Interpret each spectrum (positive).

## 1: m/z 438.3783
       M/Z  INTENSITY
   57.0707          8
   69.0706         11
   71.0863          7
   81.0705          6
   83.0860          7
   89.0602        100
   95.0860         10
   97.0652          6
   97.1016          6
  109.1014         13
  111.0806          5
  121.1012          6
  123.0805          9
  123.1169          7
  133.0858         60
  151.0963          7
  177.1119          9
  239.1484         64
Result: Likely formula C23H48O6 ([M+NH4]+, ion C23H52NO6+). Likely class: Organooxygen compounds. Eluted at 12.9 min.
Peaks: m/z 123.1169 C9H15+; m/z 111.0806 C7H11O+; m/z 109.1014 C8H13+; m/z 97.1016 C7H13+; m/z 97.0652 C6H9O+; m/z 95.0860 C7H11+; m/z 83.0860 C6H11+; m/z 81.0705 C6H9+; m/z 71.0863 C5H11+; m/z 69.0706 C5H9+; m/z 57.0707 C4H9+
Ranked candidates for C23H48O6 [M+NH4]+: 2-[2-[2-[2-(2-tridecoxyethoxy)ethoxy]ethoxy]ethoxy]ethanol, CCCCCCCCCCCCCOCCOCCOCCOCCOCCO: 30%; other: 70%

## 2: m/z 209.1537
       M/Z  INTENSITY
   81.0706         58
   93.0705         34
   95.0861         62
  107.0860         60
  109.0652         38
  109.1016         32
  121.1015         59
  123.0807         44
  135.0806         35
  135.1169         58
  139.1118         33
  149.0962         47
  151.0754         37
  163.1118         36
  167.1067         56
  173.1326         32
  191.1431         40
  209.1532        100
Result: Unknown. Eluted at 13.4 min.

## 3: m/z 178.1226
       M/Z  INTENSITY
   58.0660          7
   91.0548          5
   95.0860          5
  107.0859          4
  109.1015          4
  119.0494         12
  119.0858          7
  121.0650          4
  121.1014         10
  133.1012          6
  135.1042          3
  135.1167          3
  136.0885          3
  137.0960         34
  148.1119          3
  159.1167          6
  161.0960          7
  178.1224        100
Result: Composition C11H16NO+; not identified further. Eluted at 14.5 min.
Peaks: m/z 178.1224 precursor; m/z 137.0960 C9H13O+; m/z 136.0885 C9H12O+•; m/z 135.1167 C10H15+; m/z 135.1042 C9H13N+•; m/z 121.0650 C8H9O+; m/z 119.0858 C9H11+; m/z 119.0494 C8H7O+; m/z 109.1015 C8H13+; m/z 107.0859 C8H11+; m/z 95.0860 C7H11+; m/z 91.0548 C7H7+; m/z 58.0660 C3H8N+

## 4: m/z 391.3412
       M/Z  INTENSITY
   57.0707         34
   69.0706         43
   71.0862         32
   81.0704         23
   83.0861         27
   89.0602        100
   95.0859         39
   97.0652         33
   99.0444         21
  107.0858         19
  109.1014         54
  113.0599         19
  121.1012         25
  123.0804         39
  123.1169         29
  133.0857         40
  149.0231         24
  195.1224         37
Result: Likely formula C22H46O5 ([M+H]+, ion C22H47O5+). Eluted at 13.2 min.
Peaks: m/z 123.1169 C9H15+; m/z 113.0599 C6H9O2+; m/z 109.1014 C8H13+; m/z 107.0858 C8H11+; m/z 99.0444 C5H7O2+; m/z 97.0652 C6H9O+; m/z 95.0859 C7H11+; m/z 83.0861 C6H11+; m/z 81.0704 C6H9+; m/z 71.0862 C5H11+; m/z 69.0706 C5H9+; m/z 57.0707 C4H9+
Ranked candidates for C22H46O5 [M+H]+: 2-[2-[2-(2-tetradecoxyethoxy)ethoxy]ethoxy]ethanol, CCCCCCCCCCCCCCOCCOCCOCCOCCO: 27%; other: 73%

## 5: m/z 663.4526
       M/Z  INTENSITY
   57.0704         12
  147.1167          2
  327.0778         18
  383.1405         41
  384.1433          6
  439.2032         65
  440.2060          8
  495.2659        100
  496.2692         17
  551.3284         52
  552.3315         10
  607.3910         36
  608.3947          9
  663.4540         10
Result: C42H63O4P, seen as [M+H]+. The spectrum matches Tris(2,4-di-tert-butylphenyl)phosphate, CC(C)(C)c1ccc(OP(=O)(Oc2ccc(C(C)(C)C)cc2C(C)(C)C)Oc2ccc(C(C)(C)C)cc2C(C)(C)C)c(C(C)(C)C)c1 (MSI level 2). Class: Organic acids and derivatives / Organic phosphoric acids and derivatives. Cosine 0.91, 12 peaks. Eluted at 13.3 min.
Peaks: m/z 663.4540 precursor; m/z 607.3910 C38H56O4P+; m/z 495.2659 C30H40O4P+; m/z 439.2032 C26H32O4P+

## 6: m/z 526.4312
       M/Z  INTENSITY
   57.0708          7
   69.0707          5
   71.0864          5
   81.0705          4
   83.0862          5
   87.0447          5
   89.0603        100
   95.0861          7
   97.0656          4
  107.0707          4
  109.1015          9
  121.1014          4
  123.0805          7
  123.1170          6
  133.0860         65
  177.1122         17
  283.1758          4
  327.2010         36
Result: Likely formula C27H56O8 ([M+NH4]+, ion C27H60NO8+). Likely class: Organooxygen compounds. Eluted at 14.0 min.
Peaks: m/z 123.1170 C9H15+; m/z 109.1015 C8H13+; m/z 107.0707 C4H11O3+; m/z 97.0656 C6H9O+; m/z 95.0861 C7H11+; m/z 87.0447 C4H7O2+; m/z 83.0862 C6H11+; m/z 81.0705 C6H9+; m/z 71.0864 C5H11+; m/z 69.0707 C5H9+; m/z 57.0708 C4H9+
Ranked candidates for C27H56O8 [M+NH4]+: CCCCCCCCCCCCCOCCOCCOCCOCCOCCOCCOCCO: 19%; CCCCCCCCCCCC(C)OCCOCCOCCOCCOCCOCCOCCO (in silico): 10%; other: 71%

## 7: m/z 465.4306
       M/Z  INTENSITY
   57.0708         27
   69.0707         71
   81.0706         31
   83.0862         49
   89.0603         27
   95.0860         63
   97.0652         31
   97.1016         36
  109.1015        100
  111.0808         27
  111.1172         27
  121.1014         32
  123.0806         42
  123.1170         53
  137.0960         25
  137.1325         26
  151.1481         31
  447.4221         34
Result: Composition C30H57O3+; not identified further. Likely class: Fatty Acyls. Eluted at 14.5 min.
Peaks: m/z 447.4221 C30H55O2+; m/z 151.1481 C11H19+; m/z 137.1325 C10H17+; m/z 137.0960 C9H13O+; m/z 123.1170 C9H15+; m/z 111.1172 C8H15+; m/z 111.0808 C7H11O+; m/z 109.1015 C8H13+; m/z 97.1016 C7H13+; m/z 97.0652 C6H9O+; m/z 95.0860 C7H11+; m/z 83.0862 C6H11+; m/z 81.0706 C6H9+; m/z 69.0707 C5H9+; m/z 57.0708 C4H9+

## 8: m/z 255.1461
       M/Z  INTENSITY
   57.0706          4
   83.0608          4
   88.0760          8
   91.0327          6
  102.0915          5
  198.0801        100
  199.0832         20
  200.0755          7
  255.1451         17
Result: Not annotated. Eluted at 12.5 min.

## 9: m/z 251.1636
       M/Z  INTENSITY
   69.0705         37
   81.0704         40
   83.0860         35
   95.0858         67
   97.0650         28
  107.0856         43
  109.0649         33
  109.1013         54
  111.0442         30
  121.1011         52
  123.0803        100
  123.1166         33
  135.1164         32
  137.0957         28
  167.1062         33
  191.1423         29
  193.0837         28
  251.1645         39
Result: Likely formula C15H22O3 ([M+H]+, ion C15H23O3+). Eluted at 12.5 min.
Peaks: m/z 251.1645 precursor; m/z 123.1166 C9H15+; m/z 111.0442 C6H7O2+; m/z 109.1013 C8H13+; m/z 109.0649 C7H9O+; m/z 107.0856 C8H11+; m/z 97.0650 C6H9O+; m/z 95.0858 C7H11+; m/z 83.0860 C6H11+; m/z 81.0704 C6H9+; m/z 69.0705 C5H9+

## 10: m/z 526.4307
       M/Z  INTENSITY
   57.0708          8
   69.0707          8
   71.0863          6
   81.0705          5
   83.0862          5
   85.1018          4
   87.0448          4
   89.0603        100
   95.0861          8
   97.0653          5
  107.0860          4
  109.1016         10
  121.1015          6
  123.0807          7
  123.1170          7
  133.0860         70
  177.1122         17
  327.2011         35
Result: Likely formula C27H56O8 ([M+NH4]+, ion C27H60NO8+). Likely class: Organooxygen compounds. Eluted at 13.3 min.
Peaks: m/z 123.1170 C9H15+; m/z 109.1016 C8H13+; m/z 107.0860 C8H11+; m/z 97.0653 C6H9O+; m/z 95.0861 C7H11+; m/z 87.0448 C4H7O2+; m/z 85.1018 C6H13+; m/z 83.0862 C6H11+; m/z 81.0705 C6H9+; m/z 71.0863 C5H11+; m/z 69.0707 C5H9+; m/z 57.0708 C4H9+
Ranked candidates for C27H56O8 [M+NH4]+: CCCCCCCCCCCCCOCCOCCOCCOCCOCCOCCOCCO: 19%; CCCCCCCCCCCC(C)OCCOCCOCCOCCOCCOCCOCCO (in silico): 10%; other: 71%

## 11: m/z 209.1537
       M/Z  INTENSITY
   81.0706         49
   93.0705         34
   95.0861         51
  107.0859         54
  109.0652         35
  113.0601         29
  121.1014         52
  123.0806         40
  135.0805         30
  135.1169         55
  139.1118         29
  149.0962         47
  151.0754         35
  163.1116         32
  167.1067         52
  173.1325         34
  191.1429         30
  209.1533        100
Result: No confident match or formula. Eluted at 13.8 min.

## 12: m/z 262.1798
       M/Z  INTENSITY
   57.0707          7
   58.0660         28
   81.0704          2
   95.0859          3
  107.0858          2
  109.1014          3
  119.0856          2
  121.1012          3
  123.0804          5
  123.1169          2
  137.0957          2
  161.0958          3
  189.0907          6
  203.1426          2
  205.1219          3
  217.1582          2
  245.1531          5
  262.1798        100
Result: Precursor ion composition C12H20N7+; no structure assigned. Eluted at 13.5 min.
Peaks: m/z 262.1798 precursor; m/z 245.1531 C12H17N6+; m/z 205.1219 C9H13N6+; m/z 95.0859 C7H11+; m/z 81.0704 C6H9+; m/z 58.0660 C3H8N+; m/z 57.0707 C4H9+

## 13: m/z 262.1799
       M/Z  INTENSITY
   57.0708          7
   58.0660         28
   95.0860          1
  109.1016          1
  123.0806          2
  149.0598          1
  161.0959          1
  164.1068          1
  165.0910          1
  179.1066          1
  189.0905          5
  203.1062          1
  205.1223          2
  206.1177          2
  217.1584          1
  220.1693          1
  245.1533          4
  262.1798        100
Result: Composition C16H24NO2+; not identified further. Eluted at 14.6 min.
Peaks: m/z 262.1798 precursor; m/z 206.1177 C12H16NO2+; m/z 205.1223 C13H17O2+; m/z 58.0660 C3H8N+; m/z 57.0708 C4H9+

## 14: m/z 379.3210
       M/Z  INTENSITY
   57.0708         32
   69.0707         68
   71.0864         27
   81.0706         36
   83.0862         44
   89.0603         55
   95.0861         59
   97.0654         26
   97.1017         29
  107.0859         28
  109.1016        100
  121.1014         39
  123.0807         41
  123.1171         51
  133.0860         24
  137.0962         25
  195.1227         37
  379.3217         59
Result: Tentative composition C24H43O3+. Eluted at 12.6 min.
Peaks: m/z 379.3217 precursor; m/z 137.0962 C9H13O+; m/z 123.1171 C9H15+; m/z 109.1016 C8H13+; m/z 107.0859 C8H11+; m/z 97.1017 C7H13+; m/z 97.0654 C6H9O+; m/z 95.0861 C7H11+; m/z 83.0862 C6H11+; m/z 81.0706 C6H9+; m/z 71.0864 C5H11+; m/z 69.0707 C5H9+; m/z 57.0708 C4H9+

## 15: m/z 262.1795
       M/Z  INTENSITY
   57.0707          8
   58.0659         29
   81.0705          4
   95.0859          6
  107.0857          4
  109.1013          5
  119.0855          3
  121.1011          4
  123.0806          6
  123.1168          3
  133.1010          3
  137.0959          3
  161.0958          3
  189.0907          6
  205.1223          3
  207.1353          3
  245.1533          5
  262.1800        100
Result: Precursor ion composition C12H20N7+; no structure assigned. Eluted at 12.6 min.
Peaks: m/z 262.1800 precursor; m/z 245.1533 C12H17N6+; m/z 207.1353 C9H15N6+; m/z 161.0958 C9H11N3+•; m/z 137.0959 C7H11N3+•; m/z 95.0859 C7H11+; m/z 81.0705 C6H9+; m/z 58.0659 C3H8N+; m/z 57.0707 C4H9+

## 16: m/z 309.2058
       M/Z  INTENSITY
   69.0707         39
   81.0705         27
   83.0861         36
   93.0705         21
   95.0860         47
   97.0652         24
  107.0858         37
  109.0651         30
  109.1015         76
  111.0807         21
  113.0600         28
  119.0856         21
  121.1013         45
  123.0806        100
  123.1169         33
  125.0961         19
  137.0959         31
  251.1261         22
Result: Composition C18H29O4+; not identified further. Eluted at 14.3 min.
Peaks: m/z 125.0961 C8H13O+; m/z 123.1169 C9H15+; m/z 119.0856 C9H11+; m/z 113.0600 C6H9O2+; m/z 111.0807 C7H11O+; m/z 109.1015 C8H13+; m/z 109.0651 C7H9O+; m/z 107.0858 C8H11+; m/z 97.0652 C6H9O+; m/z 95.0860 C7H11+; m/z 93.0705 C7H9+; m/z 83.0861 C6H11+; m/z 81.0705 C6H9+; m/z 69.0707 C5H9+

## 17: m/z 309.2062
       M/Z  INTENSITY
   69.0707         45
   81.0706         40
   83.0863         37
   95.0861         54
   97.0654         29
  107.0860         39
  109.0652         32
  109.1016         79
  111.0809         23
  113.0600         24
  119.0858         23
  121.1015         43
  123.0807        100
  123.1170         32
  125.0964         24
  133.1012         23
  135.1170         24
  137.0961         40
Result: Composition C18H29O4+; not identified further. Eluted at 13.8 min.
Peaks: m/z 137.0961 C9H13O+; m/z 135.1170 C10H15+; m/z 125.0964 C8H13O+; m/z 123.1170 C9H15+; m/z 119.0858 C9H11+; m/z 113.0600 C6H9O2+; m/z 111.0809 C7H11O+; m/z 109.1016 C8H13+; m/z 109.0652 C7H9O+; m/z 107.0860 C8H11+; m/z 97.0654 C6H9O+; m/z 95.0861 C7H11+; m/z 83.0863 C6H11+; m/z 81.0706 C6H9+; m/z 69.0707 C5H9+

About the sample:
Source given for the study: environmental samples
Study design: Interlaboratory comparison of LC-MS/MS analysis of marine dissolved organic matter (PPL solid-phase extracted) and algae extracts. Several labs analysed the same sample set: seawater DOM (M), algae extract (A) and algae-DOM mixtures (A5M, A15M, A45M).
Extract: PPL solid-phase extraction
Method: laboratory 12
Material: algae extract 45% in marine DOM
Data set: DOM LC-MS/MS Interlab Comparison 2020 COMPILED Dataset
